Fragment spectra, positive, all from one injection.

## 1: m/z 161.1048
pic 144.0797 intensité 100 [C10H10N+ (NH3 lost)]
pic 143.0719 intensité 40
pic 115.0524 intensité 40 [C9H7+ (CH6N2 lost)]
pic 117.0557 intensité 26
pic 117.0676 intensité 24 [C9H9+ (CH4N2 lost)]
pic 145.0819 intensité 11
pic 155.0594 intensité 9
pic 127.0526 intensité 7
pic 130.0643 intensité 7 [C9H8N+ (CH5N lost)]
pic 142.0650 intensité 5
pic 116.0586 intensité 4
pic 128.0492 intensité 4
pic 103.0525 intensité 4
pic 118.0682 intensité 3
pic 145.0649 intensité 3
pic 129.0549 intensité 2
pic 104.0557 intensité 2
pic 130.0392 intensité 1
pic 126.0461 intensité 1
pic 132.0806 intensité 1
Which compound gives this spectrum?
Formula C10H12N2 ([M+H]+), rings plus double bonds: 6. No structure assigned. Eluted at 1.7 min.

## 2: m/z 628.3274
pic 415.2183 intensité 100
pic 284.1237 intensité 25
pic 416.2207 intensité 16
pic 155.0803 intensité 16 [C7H11N2O2+]
pic 186.1232 intensité 15
pic 243.1320 intensité 9
pic 628.3340 intensité 7
pic 261.1435 intensité 6
pic 127.0853 intensité 6 [C6H11N2O+]
pic 214.1170 intensité 5 [C9H16N3O3+]
pic 197.1287 intensité 4
pic 169.0973 intensité 4 [C8H13N2O2+]
pic 187.0714 intensité 4
pic 318.1653 intensité 3
pic 369.2102 intensité 3
pic 314.1697 intensité 3
pic 302.1346 intensité 3
pic 417.2243 intensité 3
pic 256.1289 intensité 3
pic 285.1264 intensité 3
pic 397.2083 intensité 3
pic 102.0544 intensité 3
Annotation?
Ion C27H46N7O10+, likely [M+H]+ of C27H45N7O10; structure open. (p = 0.98). Eluted at 4.2 min.
Structure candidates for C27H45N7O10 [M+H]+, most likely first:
CCC(C)C(NC(=O)C(CCC(=O)O)NC(=O)CNC(=O)C1CCCN1C(=O)C(NC(=O)C(N)CC(N)=O)C(C)C)C(=O)O (in silico) 0.08
CC(C)CC(NC(=O)C(CCC(=O)O)NC(=O)CNC(=O)C1CCCN1C(=O)C(NC(=O)C(N)CC(N)=O)C(C)C)C(=O)O (in silico) 0.03
something else 0.89

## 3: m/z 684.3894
pic 230.1131 intensité 100
pic 243.1335 intensité 54
pic 356.2177 intensité 34
pic 455.2858 intensité 18
pic 244.1309 intensité 18
pic 215.1384 intensité 11 [C10H19N2O3+]
pic 231.1162 intensité 10
pic 684.3922 intensité 9 [C31H54N7O10+ precursor]
pic 329.1812 intensité 7
pic 357.2205 intensité 7
pic 427.2908 intensité 5
pic 456.2882 intensité 4
pic 213.0870 intensité 4
pic 400.1615 intensité 4
pic 557.2556 intensité 3
pic 147.0755 intensité 3
pic 185.1645 intensité 2
pic 342.2018 intensité 2
pic 213.1594 intensité 2
pic 133.0598 intensité 2
pic 110.0694 intensité 2
pic 245.1338 intensité 2
What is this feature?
Ion C31H54N7O10+, likely [M+H]+ of C31H53N7O10; structure open. Class: Carboxylic acids and derivatives. (p = 0.94). Eluted at 4.7 min.

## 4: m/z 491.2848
pic 229.1543 intensité 100
pic 136.0741 intensité 25 [C8H10NO+]
pic 230.1573 intensité 13
pic 129.1014 intensité 12 [C6H13N2O+]
pic 235.1433 intensité 9
pic 120.0791 intensité 8 [C8H10N+]
pic 356.2746 intensité 6
pic 344.1821 intensité 6
pic 244.1293 intensité 5
pic 213.1227 intensité 4 [C10H17N2O3+]
pic 110.0693 intensité 4 [C5H8N3+]
pic 217.1335 intensité 4 [C13H17N2O+]
pic 116.0695 intensité 4
pic 183.1496 intensité 3
pic 199.1080 intensité 3
pic 104.0513 intensité 3
pic 227.1041 intensité 3
pic 236.1430 intensité 3
pic 263.1392 intensité 3
pic 197.1287 intensité 3
pic 244.1656 intensité 2
pic 130.0847 intensité 2
What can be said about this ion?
Ion C25H39N4O6+, likely [M+H]+ of C25H38N4O6; structure open. Class: Carboxylic acids and derivatives. (p = 0.93). Eluted at 4.7 min.
Structure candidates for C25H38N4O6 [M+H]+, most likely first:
tyrosyl-l-valyl-l-prolyl-l-leucine, CC(C)CC(NC(=O)C1CCCN1C(=O)C(NC(=O)C(N)Cc1ccc(O)cc1)C(C)C)C(=O)O 0.36
CCC(C)C(NC(=O)C1CCCN1C(=O)C(NC(=O)C(N)Cc1ccc(O)cc1)C(C)C)C(=O)O (in silico) 0.10
something else 0.54

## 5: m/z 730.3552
pic 730.3583 intensité 100 [C35H52N7O8S+ precursor]
pic 244.1650 intensité 75
pic 217.1333 intensité 20
pic 340.1320 intensité 14
pic 226.1543 intensité 10
pic 488.2859 intensité 9
pic 147.1118 intensité 9 [C6H15N2O2+]
pic 245.1683 intensité 8
pic 129.1010 intensité 6 [C6H13N2O+]
pic 484.2761 intensité 6
pic 245.1282 intensité 4
pic 391.2343 intensité 3
pic 459.2056 intensité 3
pic 341.1808 intensité 3
pic 728.3985 intensité 3
pic 428.2135 intensité 3
pic 218.1362 intensité 3
pic 487.2022 intensité 3
pic 167.0812 intensité 3
pic 341.1362 intensité 3
pic 489.2885 intensité 2
pic 337.2222 intensité 2
What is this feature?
Ion C35H52N7O8S+, likely [M+H]+ of C35H51N7O8S; structure open. (p = 0.95). Eluted at 5.0 min.
Structure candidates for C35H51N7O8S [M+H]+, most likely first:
CSCCC(NC(=O)C1CCC(=O)N1)C(=O)N1CCCC1C(=O)NC(Cc1ccccc1)C(=O)N1CCCC1C(=O)NC(CCCCN)C(=O)O (in silico) 0.23
something else 0.77

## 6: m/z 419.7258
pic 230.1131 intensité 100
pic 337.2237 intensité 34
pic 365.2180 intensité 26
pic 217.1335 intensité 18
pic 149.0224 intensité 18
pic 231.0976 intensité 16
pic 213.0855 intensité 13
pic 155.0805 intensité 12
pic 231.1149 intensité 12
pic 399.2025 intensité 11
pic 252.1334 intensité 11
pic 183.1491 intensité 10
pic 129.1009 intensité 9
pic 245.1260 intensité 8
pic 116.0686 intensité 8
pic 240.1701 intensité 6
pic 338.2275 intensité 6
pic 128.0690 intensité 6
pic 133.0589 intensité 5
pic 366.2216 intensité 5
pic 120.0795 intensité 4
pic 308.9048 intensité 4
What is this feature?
Unknown. Eluted at 5.1 min.

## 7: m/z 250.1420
pic 149.0588 intensité 100 [C9H9O2+]
pic 232.1319 intensité 92 [C14H18NO2+ (H2O lost)]
pic 133.0635 intensité 90 [C9H9O+]
pic 107.0471 intensité 57 [C7H7O+]
pic 105.0674 intensité 47 [C8H9+]
pic 147.0421 intensité 44 [C9H7O2+]
pic 159.0444 intensité 40
pic 103.0530 intensité 38 [C8H7+]
pic 176.0707 intensité 37 [C10H10NO2+ (C4H10O lost)]
pic 148.0734 intensité 35 [C9H10NO+]
pic 190.0853 intensité 34 [C11H12NO2+ (C3H8O lost)]
pic 147.0803 intensité 33 [C10H11O+]
pic 129.0995 intensité 31
pic 172.0766 intensité 28
pic 162.0547 intensité 23 [C9H8NO2+ (C5H12O lost)]
pic 120.0788 intensité 21 [C8H10N+]
pic 131.0476 intensité 21 [C9H7O+]
pic 151.0434 intensité 19
pic 161.0528 intensité 18
pic 108.0507 intensité 15
pic 130.0642 intensité 15 [C9H8N+]
pic 144.0762 intensité 15
What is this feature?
Ion formula C14H20NO3+; adduct and structure open. (p = 0.99). Eluted at 5.9 min.

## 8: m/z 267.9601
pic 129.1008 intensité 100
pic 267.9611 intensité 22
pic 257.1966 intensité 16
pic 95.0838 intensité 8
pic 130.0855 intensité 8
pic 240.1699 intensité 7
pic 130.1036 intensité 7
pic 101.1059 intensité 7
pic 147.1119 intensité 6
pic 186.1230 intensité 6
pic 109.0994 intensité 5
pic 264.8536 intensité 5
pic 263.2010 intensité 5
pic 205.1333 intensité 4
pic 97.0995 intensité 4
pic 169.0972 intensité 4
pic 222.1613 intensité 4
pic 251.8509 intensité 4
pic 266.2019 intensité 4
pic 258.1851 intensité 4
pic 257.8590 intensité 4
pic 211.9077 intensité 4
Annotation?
No annotation. Eluted at 6.1 min.

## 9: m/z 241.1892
pic 129.1010 intensité 100 [C6H13N2O+]
pic 105.0683 intensité 73 [C8H9+]
pic 95.0838 intensité 44 [C7H11+]
pic 130.1037 intensité 7
pic 103.0521 intensité 6 [C8H7+]
pic 96.0869 intensité 5
pic 106.0716 intensité 5
pic 111.0898 intensité 5 [C6H11N2+]
pic 101.1056 intensité 5 [C5H13N2+]
pic 122.0950 intensité 4
pic 112.0740 intensité 3
pic 223.1815 intensité 2
pic 105.0429 intensité 2
pic 154.0722 intensité 2
pic 123.0972 intensité 1
pic 120.0803 intensité 1
pic 112.1092 intensité 1
pic 95.0467 intensité 1
Annotation?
The ion is best explained as C13H25N2O2+. Eluted at 6.3 min.

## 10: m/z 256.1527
pic 123.1152 intensité 100 [C9H15+]
pic 99.0058 intensité 83 [C4H3O3+]
pic 158.1539 intensité 62 [C9H20NO+ (C4H2O3 lost)]
pic 98.0217 intensité 27 [C4H4NO2+]
pic 116.0323 intensité 18 [C4H6NO3+]
pic 95.0830 intensité 14 [C7H11+]
pic 124.1186 intensité 10
pic 97.0989 intensité 9 [C7H13+]
pic 102.0894 intensité 7 [C5H12NO+]
pic 129.1014 intensité 6
pic 159.1560 intensité 6
pic 116.1062 intensité 4 [C6H14NO+]
pic 130.0631 intensité 4
pic 105.0677 intensité 3
pic 228.1593 intensité 3
pic 100.0744 intensité 3
pic 197.1166 intensité 3
pic 98.0952 intensité 2
pic 154.1600 intensité 2
pic 101.1049 intensité 2
pic 111.0914 intensité 2
pic 113.9976 intensité 2
Annotation?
Ion C13H22NO4+, likely [M+H]+ of C13H21NO4; structure open. (p = 0.91). Eluted at 6.4 min.

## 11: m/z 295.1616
pic 155.0414 intensité 100 [C4H8N2NaO3+]
pic 295.1614 intensité 48 [C13H24N2NaO4+ precursor]
pic 278.1354 intensité 13 [C13H21NNaO4+ (NH3 lost)]
pic 129.1005 intensité 9 [C6H13N2O+]
pic 267.1383 intensité 9
pic 138.0148 intensité 8 [C4H5NNaO3+]
pic 285.1478 intensité 8
pic 109.9904 intensité 5
pic 196.1001 intensité 4
pic 171.0077 intensité 4
pic 156.0441 intensité 3
pic 123.1155 intensité 3
pic 97.9893 intensité 3
pic 127.0159 intensité 3
pic 279.1385 intensité 2
pic 206.1510 intensité 2
pic 214.1099 intensité 2
pic 205.1334 intensité 2
pic 184.0155 intensité 2
pic 220.0872 intensité 2
pic 128.0700 intensité 2
pic 238.0865 intensité 2
Which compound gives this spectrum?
Ion C13H24N2NaO4+, likely [M+Na]+ of C13H24N2O4; structure open. (p = 0.97). Eluted at 6.5 min.
Structure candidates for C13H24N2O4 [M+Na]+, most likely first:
CC(C)CCCCCC(=O)NC(CC(N)=O)C(=O)O (in silico) 0.11
Asn-C9:0, CCCCCCCCC(=O)NC(CC(N)=O)C(=O)O (in silico) 0.05
something else 0.84

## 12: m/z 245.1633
pic 105.0685 intensité 100 [C8H9+]
pic 121.0632 intensité 57 [C8H9O+]
pic 144.0799 intensité 50 [C10H10N+]
pic 106.0714 intensité 45
pic 154.0712 intensité 30
pic 103.0528 intensité 30 [C8H7+]
pic 120.0798 intensité 29 [C8H10N+]
pic 129.1008 intensité 24 [C6H13N2O+]
pic 98.0581 intensité 22 [C5H8NO+]
pic 130.0644 intensité 13 [C9H8N+]
pic 145.0821 intensité 12
pic 143.0721 intensité 10
pic 134.0938 intensité 7 [C9H12N+]
pic 95.0837 intensité 7 [C7H11+]
pic 139.0853 intensité 6 [C7H11N2O+]
pic 122.0718 intensité 6
pic 97.1006 intensité 6 [C7H13+]
pic 159.8743 intensité 6
pic 115.0542 intensité 6 [C9H7+]
pic 132.9806 intensité 5
pic 98.0944 intensité 5 [C6H12N+]
pic 106.0477 intensité 5
Annotation?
C15H21N2O+ fits the precursor and fragments; [M+H]+ of C15H20N2O. Structure not assigned. Eluted at 7.0 min.

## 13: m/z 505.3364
pic 233.1646 intensité 100 [C14H21N2O+]
pic 261.1594 intensité 75
pic 245.1860 intensité 74
pic 120.0790 intensité 64 [C8H10N+]
pic 234.1669 intensité 18
pic 374.2450 intensité 13 [C26H32NO+]
pic 262.1617 intensité 13
pic 129.1011 intensité 12 [C6H13N2O+]
pic 121.0828 intensité 10
pic 246.1866 intensité 8
pic 116.0690 intensité 8 [C5H10NO2+]
pic 133.0860 intensité 5
pic 392.2132 intensité 4 [C20H30N3O5+]
pic 227.1753 intensité 4
pic 177.1124 intensité 4
pic 132.1021 intensité 4
pic 487.3228 intensité 4
pic 505.3369 intensité 4 [C27H45N4O5+ precursor]
pic 392.2535 intensité 4
pic 148.0737 intensité 3
pic 262.1180 intensité 3
pic 205.1707 intensité 3
Best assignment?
Ion C27H45N4O5+, likely [M+H]+ of C27H44N4O5; structure open. (p = 0.95). Eluted at 7.1 min.

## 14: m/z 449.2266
pic 431.2180 intensité 100 [C23H31N2O6+ (H2O lost)]
pic 112.0741 intensité 89 [C6H10NO+]
pic 449.2277 intensité 64 [C23H33N2O7+ precursor]
pic 172.0966 intensité 47 [C8H14NO3+]
pic 250.1434 intensité 30
pic 232.1327 intensité 25 [C14H18NO2+]
pic 158.0805 intensité 22 [C7H12NO3+]
pic 432.2201 intensité 20
pic 206.0812 intensité 17
pic 215.1072 intensité 14
pic 262.1428 intensité 11 [C15H20NO3+]
pic 156.1015 intensité 10 [C8H14NO2+]
pic 154.0860 intensité 10 [C8H12NO2+]
pic 113.0773 intensité 10
pic 419.2168 intensité 8 [C22H31N2O6+ (CH2O lost)]
pic 159.0436 intensité 8 [C10H7O2+]
pic 129.1016 intensité 7 [C6H13N2O+]
pic 389.2032 intensité 7 [C21H29N2O5+ (C2H4O2 lost)]
pic 200.0923 intensité 7
pic 407.2181 intensité 7 [C21H31N2O6+ (C2H2O lost)]
pic 130.0851 intensité 5 [C6H12NO2+]
pic 122.0578 intensité 5 [C7H8NO+]
Which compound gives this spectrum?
Ion C23H33N2O7+, likely [M+H]+ of C23H32N2O7; structure open. (p = 0.97). Eluted at 7.1 min.
Structure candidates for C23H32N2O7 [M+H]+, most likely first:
CCCNC1CC(=O)OC1C(O)C(=O)NC(CC(C)C)C1Cc2cccc(O)c2C(=O)O1 0.13
CC(=O)OC(C1CCCN1)C(O)C(=O)NC(CC(C)C)C1Cc2cccc(O)c2C(=O)O1 (in silico) 0.04
something else 0.83

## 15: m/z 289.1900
pic 160.0757 intensité 100 [C10H10NO+]
pic 177.1021 intensité 36 [C10H13N2O+]
pic 95.0836 intensité 35 [C7H11+]
pic 159.0918 intensité 15 [C10H11N2+]
pic 161.0796 intensité 14
pic 132.0793 intensité 11 [C9H10N+]
pic 132.0427 intensité 10
pic 142.0643 intensité 6 [C10H8N+]
pic 118.0653 intensité 4 [C8H8N+]
pic 105.0680 intensité 4
pic 178.1056 intensité 3
pic 133.0598 intensité 3
pic 144.0804 intensité 3 [C10H10N+]
pic 96.0867 intensité 2
pic 130.0647 intensité 2 [C9H8N+]
pic 133.0830 intensité 2
pic 129.1006 intensité 2
pic 117.0547 intensité 2
pic 137.1319 intensité 1
pic 134.0607 intensité 1
pic 131.0583 intensité 1
pic 289.1911 intensité 1 [C17H25N2O2+ precursor]
Best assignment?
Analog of Trp-C7:0 (CCCCCCC(=O)NC(Cc1c[nH]c2ccccc12)C(=O)O); mass difference -27.9949, -CO. Likely C17H24N2O2, observed as [M+H]+. The scaffold is a hypothesis. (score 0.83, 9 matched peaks). Eluted at 7.2 min.

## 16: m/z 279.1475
pic 130.0634 intensité 100 [C9H8N+]
pic 105.0690 intensité 90 [C8H9+]
pic 192.0927 intensité 89
pic 220.0880 intensité 82
pic 191.0852 intensité 77 [C15H11+ (C3H8N2O lost)]
pic 203.0824 intensité 64 [C16H11+ (C2H8N2O lost)]
pic 122.0933 intensité 42
pic 204.0926 intensité 34
pic 201.0486 intensité 30
pic 144.0790 intensité 27 [C10H10N+]
pic 205.0983 intensité 27 [C16H13+ (C2H6N2O lost)]
pic 103.0535 intensité 20 [C8H7+]
pic 131.0653 intensité 18
pic 202.0796 intensité 15
pic 121.0998 intensité 15 [C9H13+]
pic 193.0942 intensité 14
pic 221.0933 intensité 13
pic 115.9417 intensité 11
pic 208.9798 intensité 11
pic 191.1233 intensité 11
pic 239.1510 intensité 11
pic 145.0865 intensité 11
Annotation?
Ion C18H19N2O+, likely [M+H]+ of C18H18N2O; structure open. (p = 0.92). Eluted at 7.4 min.
Structure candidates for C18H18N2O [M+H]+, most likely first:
2-(1H-indol-3-yl)-N-(2-phenylethyl)acetamide, O=C(Cc1c[nH]c2ccccc12)NCCc1ccccc1 (in silico) 0.16
something else 0.84

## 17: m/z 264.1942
pic 105.0683 intensité 100 [C8H9+]
pic 145.0826 intensité 26
pic 122.0951 intensité 22 [C8H12N+]
pic 144.0797 intensité 19 [C10H10N+]
pic 148.0742 intensité 14 [C9H10NO+]
pic 230.1898 intensité 12
pic 97.0613 intensité 10
pic 103.0521 intensité 10 [C8H7+]
pic 246.1835 intensité 9 [C16H24NO+ (H2O lost)]
pic 122.0599 intensité 8 [C7H8NO+]
pic 120.0788 intensité 8 [C8H10N+]
pic 190.1223 intensité 7 [C12H16NO+ (C4H10O lost)]
pic 192.0937 intensité 6
pic 115.0518 intensité 6 [C9H7+]
pic 147.9443 intensité 5
pic 183.0755 intensité 5
pic 95.0480 intensité 4 [C6H7O+]
pic 139.0365 intensité 4
pic 117.0707 intensité 4
pic 204.1391 intensité 4
pic 225.1413 intensité 4
pic 142.9825 intensité 4
Identity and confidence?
Ion formula probably C16H26NO2+. (p = 0.80). Eluted at 7.8 min.

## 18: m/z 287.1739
pic 95.0837 intensité 100 [C7H11+]
pic 118.0637 intensité 64 [C8H8N+]
pic 130.0636 intensité 55 [C9H8N+]
pic 157.0756 intensité 53 [C10H9N2+]
pic 175.0862 intensité 39 [C10H11N2O+]
pic 158.0603 intensité 22 [C10H8NO+]
pic 142.1216 intensité 12 [C8H16NO+]
pic 113.0943 intensité 11 [C7H13O+]
pic 96.0873 intensité 8
pic 170.1170 intensité 6 [C9H16NO2+]
pic 131.0677 intensité 5
pic 158.0789 intensité 5
pic 119.0674 intensité 4
pic 176.0883 intensité 3
pic 105.0679 intensité 3
pic 159.0647 intensité 2
pic 187.0014 intensité 2
pic 156.0656 intensité 2
pic 241.1713 intensité 1
pic 103.0526 intensité 1
pic 140.0473 intensité 1
What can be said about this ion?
Ion C17H23N2O2+, likely [M+H]+ of C17H22N2O2; structure open. Class: Indoles and derivatives. (p = 0.99). Eluted at 7.9 min.

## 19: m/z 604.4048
pic 213.1596 intensité 100
pic 120.0802 intensité 53 [C8H10N+]
pic 133.0851 intensité 47
pic 604.4055 intensité 44 [C32H54N5O6+ precursor]
pic 360.2261 intensité 41 [C20H30N3O3+]
pic 233.1632 intensité 34 [C14H21N2O+]
pic 185.1649 intensité 31 [C10H21N2O+]
pic 261.1584 intensité 23
pic 473.3129 intensité 20
pic 177.1136 intensité 17
pic 124.0808 intensité 15
pic 245.1873 intensité 15 [C17H25O+]
pic 102.0656 intensité 14 [C3H8N3O+]
pic 374.2430 intensité 13 [C21H32N3O3+]
pic 393.2574 intensité 13 [C23H37O5+]
pic 146.0924 intensité 12
pic 246.1897 intensité 12 [C10H24N5O2+]
pic 445.3136 intensité 11
pic 392.2561 intensité 11
pic 319.0571 intensité 11
pic 361.2283 intensité 10
pic 234.1722 intensité 9
Best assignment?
Ion C32H54N5O6+, likely [M+H]+ of C32H53N5O6; structure open. (p = 0.96). Eluted at 7.9 min.

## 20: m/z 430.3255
pic 430.3255 intensité 100 [C22H44N3O5+ precursor]
pic 147.1117 intensité 67 [C6H15N2O2+]
pic 130.0848 intensité 58 [C6H12NO2+]
pic 129.1012 intensité 55 [C6H13N2O+]
pic 204.1337 intensité 30
pic 186.1238 intensité 13
pic 412.3194 intensité 10
pic 209.1902 intensité 9 [C14H25O+]
pic 130.1066 intensité 8
pic 238.2157 intensité 6 [C15H28NO+]
pic 205.1375 intensité 6
pic 187.1084 intensité 5
pic 131.0860 intensité 5
pic 101.1056 intensité 4 [C5H13N2+]
pic 141.1010 intensité 4 [C7H13N2O+]
pic 127.0857 intensité 4 [C6H11N2O+]
pic 284.2209 intensité 4 [C16H30NO3+]
pic 112.0756 intensité 3 [C6H10NO+]
pic 122.0975 intensité 3
pic 140.0668 intensité 3
pic 292.2606 intensité 3 [C19H34NO+]
pic 97.0991 intensité 3 [C7H13+]
What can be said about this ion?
Ion C22H44N3O5+, likely [M+H]+ of C22H43N3O5; structure open. (p = 0.98). Eluted at 8.1 min.
Structure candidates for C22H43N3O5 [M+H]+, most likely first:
CCCCCCCCCCCC(O)CC(=O)NCC(=O)NC(CCCCN)C(=O)O (in silico) 0.22
something else 0.78

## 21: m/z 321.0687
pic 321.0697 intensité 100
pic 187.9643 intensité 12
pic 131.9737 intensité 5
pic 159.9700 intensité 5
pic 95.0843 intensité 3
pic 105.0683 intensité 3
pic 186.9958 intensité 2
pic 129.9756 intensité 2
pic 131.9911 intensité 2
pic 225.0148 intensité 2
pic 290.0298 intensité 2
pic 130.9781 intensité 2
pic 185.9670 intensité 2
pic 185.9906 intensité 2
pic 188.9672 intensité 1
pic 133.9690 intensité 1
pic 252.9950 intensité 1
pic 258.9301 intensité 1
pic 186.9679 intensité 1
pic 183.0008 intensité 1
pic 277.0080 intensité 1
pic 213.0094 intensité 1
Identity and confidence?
No annotation. Eluted at 8.2 min.

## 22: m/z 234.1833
pic 105.0682 intensité 100 [C8H9+]
pic 103.0524 intensité 12 [C8H7+]
pic 95.0836 intensité 11 [C7H11+]
pic 106.0716 intensité 9
pic 122.0946 intensité 6 [C8H12N+]
pic 105.0428 intensité 2
pic 104.0558 intensité 1
pic 95.0472 intensité 1
What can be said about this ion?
Ion formula C15H24NO+; adduct and structure open. (p = 1.00). Eluted at 8.4 min.

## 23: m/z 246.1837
pic 105.0684 intensité 100 [C8H9+]
pic 125.0943 intensité 15 [C8H13O+]
pic 106.0719 intensité 14
pic 103.0535 intensité 13 [C8H7+]
pic 120.0792 intensité 8 [C8H10N+]
pic 98.0595 intensité 5 [C5H8NO+]
pic 130.0639 intensité 5 [C9H8N+]
pic 154.0727 intensité 4
pic 105.0421 intensité 3
pic 95.0463 intensité 3
pic 246.1866 intensité 2
pic 242.1427 intensité 2
pic 107.0826 intensité 2
pic 168.1389 intensité 2
pic 122.0966 intensité 2
pic 123.0791 intensité 2
pic 98.1049 intensité 2
pic 135.0801 intensité 2
pic 142.1224 intensité 1
pic 161.0924 intensité 1
pic 136.0079 intensité 1
pic 144.0801 intensité 1
Which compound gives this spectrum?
Ion formula C16H24NO+; adduct and structure open. Class: Benzene and substituted derivatives. (p = 0.98). Eluted at 9.1 min.

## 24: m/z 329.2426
pic 133.0589 intensité 100 [C4H9N2O3+]
pic 185.9676 intensité 61
pic 214.2146 intensité 26 [C13H28NO+]
pic 116.0332 intensité 21 [C4H6NO3+]
pic 97.0997 intensité 19 [C7H13+]
pic 129.9771 intensité 17
pic 109.0994 intensité 15 [C8H13+]
pic 95.0833 intensité 14 [C7H11+]
pic 312.2166 intensité 12 [C17H30NO4+ (NH3 lost)]
pic 157.9723 intensité 11
pic 185.9906 intensité 11
pic 197.1921 intensité 9
pic 187.9618 intensité 8
pic 99.0038 intensité 6
pic 134.0624 intensité 6
pic 198.1924 intensité 5
pic 137.1322 intensité 5 [C10H17+]
pic 123.1154 intensité 4 [C9H15+]
pic 216.2239 intensité 4
pic 179.1767 intensité 4 [C13H23+]
pic 313.2149 intensité 4
pic 186.9723 intensité 4
Which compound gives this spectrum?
Ion C17H33N2O4+, likely [M+H]+ of C17H32N2O4; structure open. Class: Carboxylic acids and derivatives. (p = 0.96). Eluted at 9.1 min.

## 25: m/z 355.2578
pic 133.0595 intensité 100 [C4H9N2O3+]
pic 116.0327 intensité 14 [C4H6NO3+]
pic 95.0837 intensité 11 [C7H11+]
pic 135.1156 intensité 9 [C10H15+]
pic 109.0998 intensité 9 [C8H13+]
pic 121.0993 intensité 7 [C9H13+]
pic 149.1314 intensité 6 [C11H17+]
pic 123.1151 intensité 5 [C9H15+]
pic 134.0619 intensité 5
pic 205.1940 intensité 5 [C15H25+]
pic 223.2054 intensité 4
pic 338.2338 intensité 4
pic 97.0995 intensité 3
pic 107.0841 intensité 3
pic 310.2381 intensité 3
pic 139.1108 intensité 2
pic 125.0944 intensité 2
pic 111.0783 intensité 2
pic 99.0794 intensité 2
pic 292.2256 intensité 2
pic 99.0063 intensité 2
pic 98.0217 intensité 2
Annotation?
Ion C19H35N2O4+, likely [M+H]+ of C19H34N2O4; structure open. (p = 0.99). Eluted at 9.5 min.

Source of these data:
Source: Xenorhabdus
Instrument: impact
Preparation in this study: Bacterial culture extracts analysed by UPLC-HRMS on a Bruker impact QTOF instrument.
Project: Xenorhabdus Photorhabdus GoetheUni
